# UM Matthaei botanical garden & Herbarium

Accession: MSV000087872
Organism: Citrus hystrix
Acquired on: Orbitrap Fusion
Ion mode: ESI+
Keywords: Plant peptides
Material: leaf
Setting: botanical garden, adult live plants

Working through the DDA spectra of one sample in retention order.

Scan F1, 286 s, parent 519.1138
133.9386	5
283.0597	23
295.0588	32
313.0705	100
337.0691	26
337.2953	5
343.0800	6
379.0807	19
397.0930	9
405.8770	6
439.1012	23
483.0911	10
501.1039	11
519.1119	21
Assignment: C24H23O13+; most likely C24H22O13 as [M+H]+. No structure assigned. Estimated probability 0.97.
Peaks:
  m/z 519.1119 C24H23O13+ (precursor)
  m/z 501.1039 C24H21O12+ (loss of H2O)
  m/z 483.0911 C24H19O11+ (loss of 2 H2O)
  m/z 439.1012 C23H19O9+ (loss of CH4O4)
  m/z 397.0930 C21H17O8+ (loss of C3H6O5)
  m/z 379.0807 C21H15O7+ (loss of C3H8O6)
  m/z 313.0705 C17H13O6+
  m/z 283.0597 C16H11O5+

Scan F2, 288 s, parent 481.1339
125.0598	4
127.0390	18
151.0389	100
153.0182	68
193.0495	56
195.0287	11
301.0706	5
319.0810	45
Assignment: Ion formula C22H25O12+; adduct and structure open. Likely class: Flavonoids. Estimated probability 1.00.
Peaks:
  m/z 319.0810 C16H15O7+ (loss of C6H10O5)
  m/z 301.0706 C16H13O6+ (loss of C6H12O6)
  m/z 195.0287 C9H7O5+
  m/z 193.0495 C10H9O4+
  m/z 153.0182 C7H5O4+
  m/z 151.0389 C8H7O3+
  m/z 127.0390 C6H7O3+
  m/z 125.0598 C7H9O2+

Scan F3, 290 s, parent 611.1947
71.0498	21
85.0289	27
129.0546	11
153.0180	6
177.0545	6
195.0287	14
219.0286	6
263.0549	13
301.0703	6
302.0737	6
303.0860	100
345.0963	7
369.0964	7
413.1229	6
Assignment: Neohesperidin, COc1ccc(C2CC(=O)c3c(O)cc(OC4OC(CO)C(O)C(O)C4OC4OC(C)C(O)C(O)C4O)cc3O2)cc1O or a close isomer (C28H34O15, [M+H]+). Likely class: Flavonoids. Estimated probability 1.00.
Structure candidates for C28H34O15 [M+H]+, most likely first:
  0.30 Hesperidin, COc1ccc(C2CC(=O)c3c(O)cc(OC4OC(COC5OC(C)C(O)C(O)C5O)C(O)C(O)C4O)cc3O2)cc1O
  0.18 Neohesperidin, COc1ccc(C2CC(=O)c3c(O)cc(OC4OC(CO)C(O)C(O)C4OC4OC(C)C(O)C(O)C4O)cc3O2)cc1O
  0.04 Clematin, COc1cc(C2CC(=O)c3c(O)cc(OC4OC(COC5OC(C)C(O)C(O)C5O)C(O)C(O)C4O)cc3O2)ccc1O
  0.48 other
Peaks:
  m/z 413.1229 C22H21O8+ (loss of C6H14O7)
  m/z 369.0964 C20H17O7+
  m/z 345.0963 C18H17O7+
  m/z 303.0860 C16H15O6+
  m/z 301.0703 C16H13O6+
  m/z 263.0549 C13H11O6+
  m/z 219.0286 C11H7O5+
  m/z 195.0287 C9H7O5+
  m/z 177.0545 C10H9O3+
  m/z 153.0180 C7H5O4+
  m/z 129.0546 C6H9O3+
  m/z 85.0289 C4H5O2+
  m/z 71.0498 C4H7O+

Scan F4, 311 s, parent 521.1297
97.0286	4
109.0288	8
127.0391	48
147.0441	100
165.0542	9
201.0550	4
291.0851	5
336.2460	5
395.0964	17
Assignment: C24H25O13+; most likely C24H24O13 as [M+H]+. No structure assigned. Likely class: Cinnamic acids and derivatives. Estimated probability 0.99.
Peaks:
  m/z 395.0964 C18H19O10+ (loss of C6H6O3)
  m/z 201.0550 C12H9O3+
  m/z 165.0542 C9H9O3+
  m/z 147.0441 C9H7O2+
  m/z 127.0391 C6H7O3+
  m/z 109.0288 C6H5O2+
  m/z 97.0286 C5H5O2+

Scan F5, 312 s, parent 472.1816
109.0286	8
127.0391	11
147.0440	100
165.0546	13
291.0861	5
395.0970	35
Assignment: C21H30NO11+; most likely C21H26O11 as [M+NH4]+. No structure assigned. Likely class: Cinnamic acids and derivatives. Estimated probability 0.99.
Peaks:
  m/z 395.0970 C18H19O10+ (loss of C3H11NO)
  m/z 291.0861 C15H15O6+ (loss of C6H15NO5)
  m/z 165.0546 C9H9O3+
  m/z 147.0440 C9H7O2+
  m/z 127.0391 C6H7O3+
  m/z 109.0286 C6H5O2+

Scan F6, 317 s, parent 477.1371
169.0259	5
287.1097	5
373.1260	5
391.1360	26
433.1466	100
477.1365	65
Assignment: C21H26NaO11+; most likely C21H26O11 as [M+Na]+. No structure assigned. Estimated probability 0.99.
Peaks:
  m/z 477.1365 C21H26NaO11+ (precursor)
  m/z 433.1466 C20H26NaO9+ (loss of CO2)
  m/z 391.1360 C18H24NaO8+ (loss of C3H2O3)
  m/z 373.1260 C18H22NaO7+ (loss of C3H4O4)
  m/z 287.1097 C11H20NaO7+ (loss of C10H6O4)
  m/z 169.0259 C9H6NaO2+

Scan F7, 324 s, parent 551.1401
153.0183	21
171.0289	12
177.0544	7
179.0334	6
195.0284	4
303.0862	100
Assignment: C25H27O14+; most likely C25H26O14 as [M+H]+. No structure assigned. Estimated probability 0.99.
Structure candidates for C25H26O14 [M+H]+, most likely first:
  0.19 COc1ccc(C2CC(=O)c3c(O)cc(OC4OC(COC(=O)CC(=O)O)C(O)C(O)C4O)cc3O2)cc1O (in silico)
  0.81 other
Peaks:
  m/z 303.0862 C16H15O6+
  m/z 195.0284 C9H7O5+
  m/z 179.0334 C9H7O4+
  m/z 177.0544 C10H9O3+
  m/z 171.0289 C7H7O5+
  m/z 153.0183 C7H5O4+

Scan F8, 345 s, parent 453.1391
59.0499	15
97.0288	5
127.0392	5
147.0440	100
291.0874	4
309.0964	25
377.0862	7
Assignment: Ion formula probably C21H25O11+. Estimated probability 0.84.
Peaks:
  m/z 377.0862 C18H17O9+ (loss of C3H8O2)
  m/z 309.0964 C15H17O7+ (loss of C6H8O4)
  m/z 291.0874 C15H15O6+ (loss of C6H10O5)
  m/z 147.0440 C9H7O2+
  m/z 127.0392 C6H7O3+
  m/z 97.0288 C5H5O2+
  m/z 59.0499 C3H7O+

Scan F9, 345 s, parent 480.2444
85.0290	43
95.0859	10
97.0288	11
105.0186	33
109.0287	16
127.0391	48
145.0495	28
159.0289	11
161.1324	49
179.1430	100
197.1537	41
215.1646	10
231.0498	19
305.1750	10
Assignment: C21H38NO11+; most likely C21H34O11 as [M+NH4]+. No structure assigned. Estimated probability 0.99.
Peaks:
  m/z 305.1750 C18H25O4+ (loss of C3H13NO7)
  m/z 231.0498 C9H11O7+
  m/z 215.1646 C12H23O3+
  m/z 197.1537 C12H21O2+
  m/z 179.1430 C12H19O+
  m/z 161.1324 C12H17+
  m/z 159.0289 C6H7O5+
  m/z 145.0495 C6H9O4+
  m/z 127.0391 C6H7O3+
  m/z 109.0287 C6H5O2+
  m/z 105.0186 C3H5O4+
  m/z 97.0288 C5H5O2+
  m/z 95.0859 C7H11+
  m/z 85.0290 C4H5O2+

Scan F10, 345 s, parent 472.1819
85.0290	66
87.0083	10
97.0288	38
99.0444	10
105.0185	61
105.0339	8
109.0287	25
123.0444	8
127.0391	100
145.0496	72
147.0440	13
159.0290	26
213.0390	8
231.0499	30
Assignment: C21H30NO11+; most likely C21H26O11 as [M+NH4]+. No structure assigned. Estimated probability 0.99.
Peaks:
  m/z 231.0499 C9H11O7+
  m/z 213.0390 C9H9O6+
  m/z 159.0290 C6H7O5+
  m/z 147.0440 C9H7O2+
  m/z 145.0496 C6H9O4+
  m/z 127.0391 C6H7O3+
  m/z 123.0444 C7H7O2+
  m/z 109.0287 C6H5O2+
  m/z 105.0339 C7H5O+
  m/z 105.0185 C3H5O4+
  m/z 99.0444 C5H7O2+
  m/z 97.0288 C5H5O2+
  m/z 87.0083 C3H3O3+
  m/z 85.0290 C4H5O2+

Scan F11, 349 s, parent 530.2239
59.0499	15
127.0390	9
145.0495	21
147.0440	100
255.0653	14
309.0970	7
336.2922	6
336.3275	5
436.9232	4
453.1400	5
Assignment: Ion formula C24H36NO12+; adduct and structure open. Estimated probability 0.91.
Peaks:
  m/z 453.1400 C21H25O11+ (loss of C3H11NO)
  m/z 309.0970 C15H17O7+
  m/z 255.0653 C15H11O4+
  m/z 147.0440 C9H7O2+
  m/z 145.0495 C6H9O4+
  m/z 127.0390 C6H7O3+
  m/z 59.0499 C3H7O+

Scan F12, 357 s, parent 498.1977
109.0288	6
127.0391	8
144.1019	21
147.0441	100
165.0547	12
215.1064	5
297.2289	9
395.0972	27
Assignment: Ion formula C23H32NO11+; adduct and structure open. Estimated probability 0.97.
Peaks:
  m/z 395.0972 C18H19O10+ (loss of C5H13NO)
  m/z 215.1064 C14H15O2+
  m/z 165.0547 C9H9O3+
  m/z 147.0441 C9H7O2+
  m/z 127.0391 C6H7O3+
  m/z 109.0288 C6H5O2+

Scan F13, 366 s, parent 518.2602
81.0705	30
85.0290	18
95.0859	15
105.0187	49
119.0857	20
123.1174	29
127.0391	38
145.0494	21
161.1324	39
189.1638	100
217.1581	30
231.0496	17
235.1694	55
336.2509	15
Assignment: C24H40NO11+; most likely C24H36O11 as [M+NH4]+. No structure assigned. Estimated probability 0.95.
Peaks:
  m/z 235.1694 C15H23O2+
  m/z 231.0496 C9H11O7+
  m/z 217.1581 C15H21O+
  m/z 189.1638 C14H21+
  m/z 161.1324 C12H17+
  m/z 145.0494 C6H9O4+
  m/z 127.0391 C6H7O3+
  m/z 123.1174 C9H15+
  m/z 119.0857 C9H11+
  m/z 105.0187 C3H5O4+
  m/z 95.0859 C7H11+
  m/z 85.0290 C4H5O2+
  m/z 81.0705 C6H9+

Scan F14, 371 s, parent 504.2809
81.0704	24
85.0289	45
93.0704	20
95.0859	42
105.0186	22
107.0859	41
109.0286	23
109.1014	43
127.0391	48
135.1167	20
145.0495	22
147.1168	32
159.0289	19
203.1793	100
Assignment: C24H42NO10+; most likely C24H38O10 as [M+NH4]+. No structure assigned. Estimated probability 0.99.
Peaks:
  m/z 203.1793 C15H23+
  m/z 159.0289 C6H7O5+
  m/z 147.1168 C11H15+
  m/z 145.0495 C6H9O4+
  m/z 135.1167 C10H15+
  m/z 127.0391 C6H7O3+
  m/z 109.1014 C8H13+
  m/z 109.0286 C6H5O2+
  m/z 107.0859 C8H11+
  m/z 105.0186 C3H5O4+
  m/z 95.0859 C7H11+
  m/z 93.0704 C7H9+
  m/z 85.0289 C4H5O2+
  m/z 81.0704 C6H9+

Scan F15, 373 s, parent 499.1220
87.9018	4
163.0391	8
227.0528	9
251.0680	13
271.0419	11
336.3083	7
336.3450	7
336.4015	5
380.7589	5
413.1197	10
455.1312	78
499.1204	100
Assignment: C23H24NaO11+; most likely C23H24O11 as [M+Na]+. No structure assigned. Estimated probability 0.97.
Structure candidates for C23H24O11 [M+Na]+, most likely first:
  0.20 O=C(O)CC(=O)OCC1OC(Oc2ccccc2COC(=O)c2ccccc2)C(O)C(O)C1O (in silico)
  0.80 other
Peaks:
  m/z 499.1204 C23H24NaO11+ (precursor)
  m/z 455.1312 C22H24NaO9+ (loss of CO2)
  m/z 413.1197 C20H22NaO8+ (loss of C3H2O3)
  m/z 271.0419 C9H12NaO8+
  m/z 251.0680 C14H12NaO3+
  m/z 227.0528 C8H12NaO6+
  m/z 163.0391 C9H7O3+

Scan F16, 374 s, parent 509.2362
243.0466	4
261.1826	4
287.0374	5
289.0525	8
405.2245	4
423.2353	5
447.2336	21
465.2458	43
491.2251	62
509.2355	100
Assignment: C24H38NaO10+; most likely C24H38O10 as [M+Na]+. No structure assigned. Estimated probability 0.96.
Peaks:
  m/z 509.2355 C24H38NaO10+ (precursor)
  m/z 491.2251 C24H36NaO9+ (loss of H2O)
  m/z 465.2458 C23H38NaO8+ (loss of CO2)
  m/z 423.2353 C21H36NaO7+ (loss of C3H2O3)
  m/z 405.2245 C21H34NaO6+ (loss of C3H4O4)
  m/z 289.0525 C9H14NaO9+
  m/z 287.0374 C9H12NaO9+
  m/z 261.1826 C15H26NaO2+

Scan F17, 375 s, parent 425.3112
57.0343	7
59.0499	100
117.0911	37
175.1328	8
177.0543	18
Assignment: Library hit: PPG (7); C21H44O8; [M+H]+; CC(O)COC(C)COC(C)COC(C)COC(C)COC(C)COC(C)CO. Regioisomers cannot be ruled out by MS2.
Peaks:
  m/z 175.1328 C9H19O3+
  m/z 117.0911 C6H13O2+
  m/z 59.0499 C3H7O+
  m/z 57.0343 C3H5O+

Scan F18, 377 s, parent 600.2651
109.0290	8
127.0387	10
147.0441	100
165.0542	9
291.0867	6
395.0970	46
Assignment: C28H42NO13+; most likely C28H38O13 as [M+NH4]+. No structure assigned. Estimated probability 0.98.
Peaks:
  m/z 395.0970 C18H19O10+
  m/z 291.0867 C15H15O6+
  m/z 165.0542 C9H9O3+
  m/z 147.0441 C9H7O2+
  m/z 127.0387 C6H7O3+
  m/z 109.0290 C6H5O2+

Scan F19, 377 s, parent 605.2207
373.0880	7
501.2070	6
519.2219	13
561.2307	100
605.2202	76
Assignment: C28H38NaO13+; most likely C28H38O13 as [M+Na]+. No structure assigned. Estimated probability 0.93.
Peaks:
  m/z 605.2202 C28H38NaO13+ (precursor)
  m/z 561.2307 C27H38NaO11+ (loss of CO2)

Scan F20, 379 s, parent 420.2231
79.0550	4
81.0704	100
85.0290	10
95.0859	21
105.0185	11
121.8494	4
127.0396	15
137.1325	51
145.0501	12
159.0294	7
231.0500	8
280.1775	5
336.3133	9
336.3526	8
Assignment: C19H34NO9+; most likely C19H30O9 as [M+NH4]+. No structure assigned. Estimated probability 0.97.
Structure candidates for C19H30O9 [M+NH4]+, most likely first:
  0.44 C=CC(C)(CCC=C(C)C)OC1OC(COC(=O)CC(=O)O)C(O)C(O)C1O
  0.33 CC(C)=CCCC(C)=CCOC1OC(COC(=O)CC(=O)O)C(O)C(O)C1O
  0.23 other
Peaks:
  m/z 231.0500 C9H11O7+ (loss of C10H23NO2)
  m/z 159.0294 C6H7O5+
  m/z 145.0501 C6H9O4+
  m/z 137.1325 C10H17+
  m/z 127.0396 C6H7O3+
  m/z 105.0185 C3H5O4+
  m/z 95.0859 C7H11+
  m/z 85.0290 C4H5O2+
  m/z 81.0704 C6H9+
  m/z 79.0550 C6H7+

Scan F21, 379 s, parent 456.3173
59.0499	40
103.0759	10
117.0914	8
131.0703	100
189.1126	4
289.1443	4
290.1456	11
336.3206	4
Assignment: C21H46NO9+; most likely C21H42O9 as [M+NH4]+. No structure assigned. Likely class: Organooxygen compounds. Estimated probability 0.98.
Structure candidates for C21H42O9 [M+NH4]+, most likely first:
  0.15 CC(O)COC(C)COC(C)COC(C)COC(C)COC(C)COC(C)C(=O)O (in silico)
  0.05 CC(O)COC(C)COC(C)COC(C)COC(C)COC(C)COCCC(=O)O
  0.80 other
Peaks:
  m/z 189.1126 C9H17O4+
  m/z 131.0703 C6H11O3+
  m/z 117.0914 C6H13O2+
  m/z 103.0759 C5H11O2+
  m/z 59.0499 C3H7O+

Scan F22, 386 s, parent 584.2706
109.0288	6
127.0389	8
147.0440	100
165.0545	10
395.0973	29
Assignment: C28H42NO12+; most likely C28H38O12 as [M+NH4]+. No structure assigned. Estimated probability 0.94.
Peaks:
  m/z 395.0973 C18H19O10+ (loss of C10H23NO2)
  m/z 165.0545 C9H9O3+
  m/z 147.0440 C9H7O2+
  m/z 127.0389 C6H7O3+
  m/z 109.0288 C6H5O2+

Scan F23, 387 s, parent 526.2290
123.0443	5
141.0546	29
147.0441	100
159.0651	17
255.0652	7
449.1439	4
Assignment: C25H36NO11+; most likely C25H32O11 as [M+NH4]+. No structure assigned. Estimated probability 0.93.
Peaks:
  m/z 449.1439 C22H25O10+ (loss of C3H11NO)
  m/z 255.0652 C15H11O4+
  m/z 159.0651 C7H11O4+
  m/z 147.0441 C9H7O2+
  m/z 141.0546 C7H9O3+
  m/z 123.0443 C7H7O2+

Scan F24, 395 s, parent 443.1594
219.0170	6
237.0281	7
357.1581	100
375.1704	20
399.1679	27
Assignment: Not annotated.

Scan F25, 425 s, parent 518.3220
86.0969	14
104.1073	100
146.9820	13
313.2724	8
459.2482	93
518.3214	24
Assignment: [M+Na]+ of LPC 16:0, C24H50NO7P; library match, given at the level the spectrum supports.
Peaks:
  m/z 518.3214 C24H50NNaO7P+ (precursor)
  m/z 459.2482 C21H41NaO7P+ (loss of C3H9N)
  m/z 146.9820 C2H5NaO4P+
  m/z 104.1073 C5H14NO+
  m/z 86.0969 C5H12N+

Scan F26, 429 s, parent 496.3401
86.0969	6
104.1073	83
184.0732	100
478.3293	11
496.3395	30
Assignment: lysophosphatidylcholine; LPC 16:0; C24H50NO7P; [M+H]+.
Peaks:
  m/z 496.3395 C24H51NO7P+ (precursor)
  m/z 478.3293 C24H49NO6P+ (loss of H2O)
  m/z 184.0732 C5H15NO4P+
  m/z 104.1073 C5H14NO+
  m/z 86.0969 C5H12N+

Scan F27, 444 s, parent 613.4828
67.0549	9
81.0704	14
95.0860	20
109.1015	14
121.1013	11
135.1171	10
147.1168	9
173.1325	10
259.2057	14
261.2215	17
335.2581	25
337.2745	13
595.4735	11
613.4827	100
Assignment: Ion formula C39H65O5+; adduct and structure open. Estimated probability 1.00.
Peaks:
  m/z 613.4827 C39H65O5+ (precursor)
  m/z 595.4735 C39H63O4+ (loss of H2O)
  m/z 337.2745 C21H37O3+
  m/z 335.2581 C21H35O3+
  m/z 261.2215 C18H29O+
  m/z 259.2057 C18H27O+
  m/z 173.1325 C13H17+
  m/z 147.1168 C11H15+
  m/z 135.1171 C10H15+
  m/z 121.1013 C9H13+
  m/z 109.1015 C8H13+
  m/z 95.0860 C7H11+
  m/z 81.0704 C6H9+
  m/z 67.0549 C5H7+

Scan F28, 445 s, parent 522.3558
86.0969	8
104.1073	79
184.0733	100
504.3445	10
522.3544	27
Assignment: Fragments are those of a lysophosphatidylcholine. Mass fits LPC 18:1, C26H52NO7P, as [M+H]+.
Peaks:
  m/z 522.3544 C26H53NO7P+ (precursor)
  m/z 504.3445 C26H51NO6P+ (loss of H2O)
  m/z 184.0733 C5H15NO4P+
  m/z 104.1073 C5H14NO+
  m/z 86.0969 C5H12N+

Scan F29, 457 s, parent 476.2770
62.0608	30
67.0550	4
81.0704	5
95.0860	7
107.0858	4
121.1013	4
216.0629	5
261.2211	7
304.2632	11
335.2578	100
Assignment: lysophosphatidylethanolamine; LPE 18:3; C23H42NO7P; [M+H]+.
Peaks:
  m/z 335.2578 C21H35O3+ (loss of C2H8NO4P)
  m/z 304.2632 C20H34NO+ (loss of C3H9O6P)
  m/z 261.2211 C18H29O+
  m/z 216.0629 C5H15NO6P+
  m/z 121.1013 C9H13+
  m/z 107.0858 C8H11+
  m/z 95.0860 C7H11+
  m/z 81.0704 C6H9+
  m/z 67.0550 C5H7+
  m/z 62.0608 C2H8NO+

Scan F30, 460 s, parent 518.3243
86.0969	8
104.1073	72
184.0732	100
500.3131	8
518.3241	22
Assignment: Lipid: LPC 18:3 (C26H48NO7P, [M+H]+). Double-bond position and branching are not determined.
Peaks:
  m/z 518.3241 C26H49NO7P+ (precursor)
  m/z 500.3131 C26H47NO6P+ (loss of H2O)
  m/z 184.0732 C5H15NO4P+
  m/z 104.1073 C5H14NO+
  m/z 86.0969 C5H12N+
